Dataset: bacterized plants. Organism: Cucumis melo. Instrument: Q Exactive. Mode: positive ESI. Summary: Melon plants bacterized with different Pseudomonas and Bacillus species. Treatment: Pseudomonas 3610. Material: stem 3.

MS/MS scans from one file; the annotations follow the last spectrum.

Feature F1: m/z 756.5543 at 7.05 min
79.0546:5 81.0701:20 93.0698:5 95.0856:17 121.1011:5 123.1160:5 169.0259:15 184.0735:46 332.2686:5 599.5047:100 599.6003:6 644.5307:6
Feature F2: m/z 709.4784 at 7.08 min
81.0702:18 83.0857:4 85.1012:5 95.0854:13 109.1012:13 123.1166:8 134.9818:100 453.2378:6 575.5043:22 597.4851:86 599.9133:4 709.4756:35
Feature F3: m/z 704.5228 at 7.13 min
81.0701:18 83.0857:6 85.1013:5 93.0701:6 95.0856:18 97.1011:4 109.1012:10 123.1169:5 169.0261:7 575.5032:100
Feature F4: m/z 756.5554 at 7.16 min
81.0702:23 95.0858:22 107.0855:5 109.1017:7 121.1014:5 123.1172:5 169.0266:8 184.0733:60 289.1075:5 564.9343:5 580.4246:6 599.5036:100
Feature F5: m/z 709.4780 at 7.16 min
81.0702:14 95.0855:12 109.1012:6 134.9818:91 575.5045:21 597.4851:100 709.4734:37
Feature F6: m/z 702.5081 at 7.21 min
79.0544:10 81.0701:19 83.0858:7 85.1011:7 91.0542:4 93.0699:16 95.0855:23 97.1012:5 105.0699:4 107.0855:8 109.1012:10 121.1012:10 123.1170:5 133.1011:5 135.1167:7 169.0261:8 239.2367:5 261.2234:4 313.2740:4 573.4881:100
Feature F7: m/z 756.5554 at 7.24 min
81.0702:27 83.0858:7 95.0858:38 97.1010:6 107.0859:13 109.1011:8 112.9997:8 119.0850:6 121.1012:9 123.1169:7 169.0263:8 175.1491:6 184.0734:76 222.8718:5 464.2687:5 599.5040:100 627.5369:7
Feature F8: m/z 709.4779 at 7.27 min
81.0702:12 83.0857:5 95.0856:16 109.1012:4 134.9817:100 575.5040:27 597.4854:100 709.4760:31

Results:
F1 (756.5543): Composition C42H79NO8P+; not identified further. Likely class: Glycerophospholipids.
Annotated peaks: 599.5047 C39H67O4+; 184.0735 C5H15NO4P+; 169.0259 C4H10O5P+; 123.1160 C9H15+; 121.1011 C9H13+; 95.0856 C7H11+; 93.0698 C7H9+; 81.0701 C6H9+; 79.0546 C6H7+
F2 (709.4784): Ion C38H71NaO8P+, likely [M+Na]+ of C38H71O8P; structure open. Likely class: Glycerophospholipids.
Annotated peaks: 709.4756 C38H71NaO8P+ (precursor); 575.5043 C37H67O4+; 453.2378 C22H39NaO6P+; 134.9818 CH5NaO4P+; 123.1166 C9H15+; 109.1012 C8H13+; 95.0854 C7H11+; 85.1012 C6H13+; 83.0857 C6H11+; 81.0702 C6H9+
Possible structures for C38H71O8P [M+Na]+ (probability): 0.30 CCCCCC=CCC=CCCCCCCCC(=O)OC(COC(=O)CCCCCCCCCCCCCCC)COP(=O)(O)OC; 0.05 CCCCCC=CCC=CCCCCCCCC(=O)OCC(COP(=O)(O)OC)OC(=O)CCCCCCCCCCCCCCC (in silico); 0.04 CCCCCCC=CCC=CCCCCCCCC(=O)OC(COC(=O)CCCCCCCCCCCCCC)COP(=O)(O)OC; 0.03 CCCCCC=CCC=CCCCCCCCCCC(=O)OC(COC(=O)CCCCCCCCCCCCC)COP(=O)(O)OC; 0.58 not listed
F3 (704.5228): Composition C38H75NO8P+; not identified further. Likely class: Glycerophospholipids.
Annotated peaks: 575.5032 C37H67O4+; 169.0261 C4H10O5P+; 123.1169 C9H15+; 109.1012 C8H13+; 97.1011 C7H13+; 95.0856 C7H11+; 93.0701 C7H9+; 85.1013 C6H13+; 83.0857 C6H11+; 81.0701 C6H9+
F4 (756.5554): Lipid: PC 34:3 (C42H78NO8P, [M+H]+).
Annotated peaks: 599.5036 C39H67O4+; 289.1075 C16H17O5+; 184.0733 C5H15NO4P+; 169.0266 C4H10O5P+; 123.1172 C9H15+; 121.1014 C9H13+; 109.1017 C8H13+; 107.0855 C8H11+; 95.0858 C7H11+; 81.0702 C6H9+
F5 (709.4780): Ion C38H71NaO8P+, likely [M+Na]+ of C38H71O8P; structure open. Likely class: Glycerophospholipids.
Annotated peaks: 709.4734 C38H71NaO8P+ (precursor); 575.5045 C37H67O4+; 134.9818 CH5NaO4P+; 109.1012 C8H13+; 95.0855 C7H11+; 81.0702 C6H9+
Possible structures for C38H71O8P [M+Na]+ (probability): 0.30 CCCCCC=CCC=CCCCCCCCC(=O)OC(COC(=O)CCCCCCCCCCCCCCC)COP(=O)(O)OC; 0.05 CCCCCC=CCC=CCCCCCCCC(=O)OCC(COP(=O)(O)OC)OC(=O)CCCCCCCCCCCCCCC (in silico); 0.04 CCCCCCC=CCC=CCCCCCCCC(=O)OC(COC(=O)CCCCCCCCCCCCCC)COP(=O)(O)OC; 0.03 CCCCCC=CCC=CCCCCCCCCCC(=O)OC(COC(=O)CCCCCCCCCCCCC)COP(=O)(O)OC; 0.58 not listed
F6 (702.5081): Composition C38H73NO8P+; not identified further. Likely class: Glycerophospholipids.
Annotated peaks: 573.4881 C37H65O4+; 313.2740 C19H37O3+; 239.2367 C16H31O+; 169.0261 C4H10O5P+; 135.1167 C10H15+; 133.1011 C10H13+; 123.1170 C9H15+; 121.1012 C9H13+; 109.1012 C8H13+; 107.0855 C8H11+; 105.0699 C8H9+; 97.1012 C7H13+; 95.0855 C7H11+; 93.0699 C7H9+; 91.0542 C7H7+; 85.1011 C6H13+; 83.0858 C6H11+; 81.0701 C6H9+; 79.0544 C6H7+
F7 (756.5554): Lipid: PC 34:3 (C42H78NO8P, [M+H]+).
Annotated peaks: 627.5369 C41H71O4+; 599.5040 C39H67O4+; 184.0734 C5H15NO4P+; 175.1491 C13H19+; 169.0263 C4H10O5P+; 123.1169 C9H15+; 121.1012 C9H13+; 119.0850 C9H11+; 112.9997 CH6O4P+; 109.1011 C8H13+; 107.0859 C8H11+; 97.1010 C7H13+; 95.0858 C7H11+; 83.0858 C6H11+; 81.0702 C6H9+
F8 (709.4779): Ion C38H71NaO8P+, likely [M+Na]+ of C38H71O8P; structure open. Likely class: Glycerophospholipids.
Annotated peaks: 709.4760 C38H71NaO8P+ (precursor); 134.9817 CH5NaO4P+; 109.1012 C8H13+; 95.0856 C7H11+; 83.0857 C6H11+; 81.0702 C6H9+
Possible structures for C38H71O8P [M+Na]+ (probability): 0.30 CCCCCC=CCC=CCCCCCCCC(=O)OC(COC(=O)CCCCCCCCCCCCCCC)COP(=O)(O)OC; 0.05 CCCCCC=CCC=CCCCCCCCC(=O)OCC(COP(=O)(O)OC)OC(=O)CCCCCCCCCCCCCCC (in silico); 0.04 CCCCCCC=CCC=CCCCCCCCC(=O)OC(COC(=O)CCCCCCCCCCCCCC)COP(=O)(O)OC; 0.03 CCCCCC=CCC=CCCCCCCCCCC(=O)OC(COC(=O)CCCCCCCCCCCCC)COP(=O)(O)OC; 0.58 not listed
